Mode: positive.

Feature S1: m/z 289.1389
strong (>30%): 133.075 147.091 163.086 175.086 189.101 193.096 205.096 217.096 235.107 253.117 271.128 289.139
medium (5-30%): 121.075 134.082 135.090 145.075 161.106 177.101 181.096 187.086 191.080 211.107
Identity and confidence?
C12H21N2O6+; most likely C12H20N2O6 as [M+H]+. No structure assigned. Class: Diazines. Confidence 1.00. It comes off at 0.3 min.
Candidates for C12H20N2O6 [M+H]+, with the chance of each: 4-[6-(2,3,4-trihydroxybutyl)pyrazin-2-yl]butane-1,2,3-triol, OCC(O)C(O)Cc1cncc(CC(O)C(O)CO)n1: 0.09; 4-[5-(2,3,4-trihydroxybutyl)pyrazin-2-yl]butane-1,2,3-triol, OCC(O)C(O)Cc1cnc(CC(O)C(O)CO)cn1 (in silico): 0.06; not listed: 0.85

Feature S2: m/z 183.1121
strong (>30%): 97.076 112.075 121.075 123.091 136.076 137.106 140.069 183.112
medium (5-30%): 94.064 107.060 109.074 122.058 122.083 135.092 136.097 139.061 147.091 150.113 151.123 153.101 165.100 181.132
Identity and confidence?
C9H15N2O2+; most likely C9H14N2O2 as [M+H]+. No structure assigned. Confidence 0.84. It comes off at 0.4 min.

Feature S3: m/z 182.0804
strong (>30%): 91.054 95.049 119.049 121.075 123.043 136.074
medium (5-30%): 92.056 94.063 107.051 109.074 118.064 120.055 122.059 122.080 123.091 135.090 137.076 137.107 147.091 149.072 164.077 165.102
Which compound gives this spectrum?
Tentative: Tyrosine (C9H11NO3, [M+H]+), NC(Cc1ccc(O)cc1)C(=O)O, or a close isomer. Could also be 3-Hydroxyphenylalanine (NC(Cc1cccc(O)c1)C(=O)O). (Organic acids and derivatives > Carboxylic acids and derivatives). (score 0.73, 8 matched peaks). It comes off at 0.3 min.

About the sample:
Sample origin: Solanum tuberosum
Instrument: maXis
Study design: Metabolite profiling of potato samples, probably covering several varieties or preparations with three replicates each. The runs include blanks and standard mixes.
Preparation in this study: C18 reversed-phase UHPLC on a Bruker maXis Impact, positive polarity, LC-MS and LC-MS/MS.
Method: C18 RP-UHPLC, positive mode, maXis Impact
Dataset: Food potato 2018
Keywords: Food, potato
Accession: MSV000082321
